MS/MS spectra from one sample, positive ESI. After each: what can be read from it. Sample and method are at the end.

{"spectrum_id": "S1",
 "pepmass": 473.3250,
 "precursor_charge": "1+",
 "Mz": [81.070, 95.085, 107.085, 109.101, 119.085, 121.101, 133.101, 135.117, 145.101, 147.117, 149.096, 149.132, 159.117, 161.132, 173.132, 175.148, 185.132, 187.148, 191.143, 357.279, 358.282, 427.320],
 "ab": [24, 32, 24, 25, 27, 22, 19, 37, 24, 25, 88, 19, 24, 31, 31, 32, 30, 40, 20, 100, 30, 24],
 "ion": ["C6H9+", "C7H11+", "C8H11+", "C8H13+", "C9H11+", "C9H13+", "C10H13+", "C10H15+", "C11H13+", "C11H15+", "C10H13O+", "C11H17+", "C12H15+", "C12H17+", "C13H17+", "C13H19+", "C14H17+", "C14H19+", "C13H19O+", "C24H37O2+ (C5H8O3 lost)", "", "C28H43O3+ (CH2O2 lost)"]}
-> C29H45O5+; most likely C29H44O5 as [M+H]+. No structure assigned. Retention 256 s.

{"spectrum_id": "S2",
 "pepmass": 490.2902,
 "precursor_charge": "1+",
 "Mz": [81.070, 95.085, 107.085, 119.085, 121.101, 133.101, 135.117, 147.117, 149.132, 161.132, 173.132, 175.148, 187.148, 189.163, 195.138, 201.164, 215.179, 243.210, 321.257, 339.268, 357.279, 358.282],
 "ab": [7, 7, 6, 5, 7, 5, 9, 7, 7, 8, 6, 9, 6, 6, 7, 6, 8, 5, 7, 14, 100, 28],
 "ion": ["C6H9+", "C7H11+", "C8H11+", "C9H11+", "C9H13+", "C10H13+", "C10H15+", "C11H15+", "C11H17+", "C12H17+", "C13H17+", "C13H19+", "C14H19+", "C14H21+", "C12H19O2+", "C15H21+", "C16H23+", "C18H27+", "", "", "", ""]}
-> Ion formula C24H45NO7P+; adduct and structure open. Likely class: Steroids and steroid derivatives. Retention 258 s.

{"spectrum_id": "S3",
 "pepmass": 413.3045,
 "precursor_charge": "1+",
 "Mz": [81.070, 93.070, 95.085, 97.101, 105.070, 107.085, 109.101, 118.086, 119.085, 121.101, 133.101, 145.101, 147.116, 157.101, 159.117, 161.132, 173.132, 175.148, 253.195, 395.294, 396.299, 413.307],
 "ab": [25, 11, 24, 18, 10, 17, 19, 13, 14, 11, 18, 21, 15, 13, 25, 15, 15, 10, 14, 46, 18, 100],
 "ion": ["C6H9+", "C7H9+", "C7H11+", "C7H13+", "C8H9+", "C8H11+", "C8H13+", "", "C9H11+", "C9H13+", "C10H13+", "C11H13+", "C11H15+", "C12H13+", "C12H15+", "C12H17+", "C13H17+", "C13H19+", "C19H25+ (C8H16O3 lost)", "C27H39O2+ (H2O lost)", "", "precursor"]}
-> Ion formula C27H41O3+; adduct and structure open. Likely class: Steroids and steroid derivatives. Retention 260 s.

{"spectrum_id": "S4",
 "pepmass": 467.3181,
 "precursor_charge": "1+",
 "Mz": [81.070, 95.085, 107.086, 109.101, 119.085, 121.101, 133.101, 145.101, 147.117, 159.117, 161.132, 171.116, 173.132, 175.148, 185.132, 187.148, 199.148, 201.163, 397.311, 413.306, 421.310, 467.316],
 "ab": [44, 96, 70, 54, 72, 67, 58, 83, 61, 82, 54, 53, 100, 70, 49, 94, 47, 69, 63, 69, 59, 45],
 "ion": ["C6H9+", "C7H11+", "C8H11+", "C8H13+", "C9H11+", "C9H13+", "C10H13+", "C11H13+", "C11H15+", "C12H15+", "C12H17+", "C13H15+", "C13H17+", "C13H19+", "C14H17+", "C14H19+", "C15H19+", "C15H21+", "C27H41O2+ (C3H2O2 lost)", "C27H41O3+ (C3H2O lost)", "C29H41O2+ (CH2O2 lost)", "precursor"]}
-> Ion formula C30H43O4+; adduct and structure open. Retention 264 s.

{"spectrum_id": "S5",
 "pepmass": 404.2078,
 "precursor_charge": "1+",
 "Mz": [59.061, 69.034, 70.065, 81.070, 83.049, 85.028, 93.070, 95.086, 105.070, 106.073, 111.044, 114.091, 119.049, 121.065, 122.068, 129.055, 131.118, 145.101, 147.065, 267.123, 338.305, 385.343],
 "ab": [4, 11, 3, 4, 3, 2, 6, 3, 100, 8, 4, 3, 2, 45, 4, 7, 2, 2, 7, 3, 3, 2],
 "ion": ["", "C4H5O+", "", "", "", "", "C7H9+", "", "C8H9+", "", "", "", "", "C8H9O+", "", "C6H9O3+", "", "", "C6H11O4+", "", "", ""]}
-> Ion formula C22H30NO6+; adduct and structure open. Retention 265 s.

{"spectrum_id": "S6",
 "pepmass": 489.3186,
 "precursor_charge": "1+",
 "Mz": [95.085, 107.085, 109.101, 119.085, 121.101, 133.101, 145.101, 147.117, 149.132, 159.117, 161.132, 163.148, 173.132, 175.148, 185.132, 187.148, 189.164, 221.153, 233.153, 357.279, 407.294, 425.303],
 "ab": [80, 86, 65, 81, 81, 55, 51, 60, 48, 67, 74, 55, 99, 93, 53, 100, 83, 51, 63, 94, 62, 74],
 "ion": ["C7H11+", "C8H11+", "C8H13+", "C9H11+", "C9H13+", "C10H13+", "C11H13+", "C11H15+", "C11H17+", "C12H15+", "C12H17+", "C12H19+", "C13H17+", "C13H19+", "C14H17+", "C14H19+", "C14H21+", "C14H21O2+", "C15H21O2+", "", "C28H39O2+ (CH6O4 lost)", "C28H41O3+ (CH2O2 + H2O lost)"]}
-> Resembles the [M+H]+ spectrum of ilexgeninA (CC1CCC2(C(=O)O)CCC3(C)C(=CCC4C5(C)CCC(O)C(C)(C(=O)O)C5CCC43C)C2C1(C)O, m/z 503.3367); the precursor differs by -CH2. 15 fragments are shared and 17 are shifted. So [M+H]+ of C29H44O6. Treat the relationship as a lead only. Retention 266 s.

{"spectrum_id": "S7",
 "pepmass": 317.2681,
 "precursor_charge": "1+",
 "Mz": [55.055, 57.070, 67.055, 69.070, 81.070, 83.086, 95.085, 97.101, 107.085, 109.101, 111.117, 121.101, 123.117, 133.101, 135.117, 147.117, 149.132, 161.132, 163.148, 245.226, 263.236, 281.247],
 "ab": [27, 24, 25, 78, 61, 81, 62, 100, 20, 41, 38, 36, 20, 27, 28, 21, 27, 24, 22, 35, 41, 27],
 "ion": ["C4H7+", "C4H9+", "C5H7+", "C5H9+", "C6H9+", "C6H11+", "C7H11+", "C7H13+", "C8H11+", "C8H13+", "C8H15+", "C9H13+ (C9H24O4 lost)", "C9H15+ (C9H22O4 lost)", "", "C10H15+ (C8H22O4 lost)", "", "C11H17+ (C7H20O4 lost)", "", "C12H19+ (C6H18O4 lost)", "", "C18H31O+ (3 H2O lost)", "C18H33O2+ (2 H2O lost)"]}
-> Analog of 16-hydroxypalmitic acid (O=C(O)CCCCCCCCCCCCCCCO); mass difference +44.0262, +C2H4O. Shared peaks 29, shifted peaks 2. Likely C18H36O4, observed as [M+H]+. Treat the relationship as a lead only. Retention 266 s.

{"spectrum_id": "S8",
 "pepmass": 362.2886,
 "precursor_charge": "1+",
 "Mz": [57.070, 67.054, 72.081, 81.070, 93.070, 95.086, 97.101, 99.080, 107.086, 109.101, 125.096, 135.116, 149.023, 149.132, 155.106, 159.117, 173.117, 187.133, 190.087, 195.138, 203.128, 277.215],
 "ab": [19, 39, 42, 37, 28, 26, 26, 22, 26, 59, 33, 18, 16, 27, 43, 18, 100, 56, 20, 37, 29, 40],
 "ion": ["C4H9+", "C5H7+", "", "C6H9+", "C7H9+", "C7H11+", "C7H13+", "C6H11O+", "C8H11+", "C8H13+", "C8H13O+", "C10H15+", "", "C11H17+", "C9H15O2+", "C12H15+", "C9H17O3+ (C10H23NO2 lost)", "C10H19O3+ (C9H21NO2 lost)", "", "C12H19O2+ (C7H21NO3 lost)", "C10H19O4+ (C9H21NO lost)", "C18H29O2+ (CH11NO3 lost)"]}
-> Ion formula C19H40NO5+; adduct and structure open. Likely class: Fatty Acyls. Retention 267 s.

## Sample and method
Source: Mus musculus
Instrument: Q Exactive
Material: feces
Method: C18 UHPLC, Q Exactive, positive mode
Strain: C57BL/6N
Study: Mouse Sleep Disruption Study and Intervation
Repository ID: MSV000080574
